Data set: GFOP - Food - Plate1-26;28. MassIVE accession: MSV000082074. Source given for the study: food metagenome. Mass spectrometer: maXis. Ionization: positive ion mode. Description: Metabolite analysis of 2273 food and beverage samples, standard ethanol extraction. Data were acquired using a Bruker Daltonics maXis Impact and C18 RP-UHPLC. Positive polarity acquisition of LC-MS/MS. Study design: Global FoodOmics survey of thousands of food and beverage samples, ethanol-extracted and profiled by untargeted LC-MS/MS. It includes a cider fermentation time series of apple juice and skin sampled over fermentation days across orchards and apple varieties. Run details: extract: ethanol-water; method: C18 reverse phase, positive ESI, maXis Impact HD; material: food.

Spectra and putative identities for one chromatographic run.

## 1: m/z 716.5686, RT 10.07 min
555.517   117
554.515   348 [C34H68NO4+]
538.511   75
537.508   385
536.504   999 [C34H66NO3+]
518.495   73 [C34H64NO2+]
283.283   45
282.279   199 [C18H36NO+]
272.258   97
264.269   86 [C18H34N+]
Assignment: C40H78NO9+; most likely C40H77NO9 as [M+H]+. No structure assigned. Likely class: Sphingolipids.

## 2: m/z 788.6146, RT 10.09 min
788.618   85 [C44H87NO8P+ (precursor)]
787.042   181
786.540   233
185.077   49
184.074   999 [C5H15NO4P+]
Assignment: Lipid: PC 36:1 (C44H86NO8P, [M+H]+).

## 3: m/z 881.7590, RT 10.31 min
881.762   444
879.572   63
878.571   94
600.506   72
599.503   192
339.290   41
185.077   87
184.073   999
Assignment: Unknown.

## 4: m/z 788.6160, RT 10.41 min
788.615   88 [C44H87NO8P+ (precursor)]
786.520   82
786.016   154
785.514   154
184.074   999 [C5H15NO4P+]
Assignment: [M+H]+ of PC 36:1, C44H86NO8P (rule-based lipid annotation).

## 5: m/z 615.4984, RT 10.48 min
615.498   999 [C39H67O5+ (precursor)]
598.491   90
597.488   210 [C39H65O4+ (H2O lost)]
541.461   65
523.453   85 [C36H59O2+ (C3H8O3 lost)]
339.290   51 [C21H39O3+]
338.278   54
337.274   301 [C21H37O3+]
336.261   54
335.258   254 [C21H35O3+]
261.222   150 [C18H29O+]
259.205   53
163.149   63 [C12H19+]
161.131   51
149.133   86 [C11H17+]
147.116   64
135.117   82 [C10H15+]
133.102   57 [C10H13+]
123.117   70 [C9H15+]
121.101   99 [C9H13+]
109.102   76 [C8H13+]
95.087   109 [C7H11+]
Assignment: Best ion formula, uncertain: C39H67O5+.

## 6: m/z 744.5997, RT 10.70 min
583.550   107
582.547   289 [C36H72NO4+]
566.541   70
565.539   342
564.535   999 [C36H70NO3+]
546.528   66
300.290   102
282.279   248
264.271   125
247.240   52
Assignment: [M+H]+ of HexCer 36:1;O3, C42H81NO9.

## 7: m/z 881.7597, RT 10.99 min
881.760   999 [C57H101O6+ (precursor)]
879.733   61
755.647   49
617.522   75
615.500   50 [C39H67O5+]
603.536   45 [C39H71O4+]
601.509   47
600.511   211
599.506   437 [C39H67O4+]
598.495   46
597.487   49
575.501   47
544.492   41
543.480   71 [C36H63O3+]
525.469   46 [C36H61O2+]
339.291   69 [C21H39O3+]
265.253   75 [C18H33O+]
263.273   47
261.221   44
149.132   54 [C11H17+]
137.130   49
95.086   52 [C7H11+]
Assignment: Best ion formula, uncertain: C57H101O6+.

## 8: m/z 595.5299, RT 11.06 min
578.525   215
577.518   250
341.302   42
340.291   221
339.290   986 [C21H39O3+]
314.278   207
313.273   999
265.252   89
247.241   61
239.235   77
149.133   49 [C11H17+]
135.120   65
81.072   43
Assignment: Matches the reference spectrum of DG 16:0_18:1: C37H70O5, ion [M+H]+.

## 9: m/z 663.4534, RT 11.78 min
663.452   210 [C42H64O4P+ (precursor)]
609.397   41
608.395   223
607.391   568 [C38H56O4P+ (C4H8 lost)]
553.334   50
552.332   292
551.328   795
497.273   65
496.271   353
495.266   999 [C30H40O4P+]
440.210   80
439.205   295 [C26H32O4P+]
383.143   71 [C22H24O4P+]
Assignment: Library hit: Tris(2,4-di-tert-butylphenyl)phosphate; C42H63O4P; [M+H]+; CC(C)(C)c1ccc(OP(=O)(Oc2ccc(C(C)(C)C)cc2C(C)(C)C)Oc2ccc(C(C)(C)C)cc2C(C)(C)C)c(C(C)(C)C)c1.
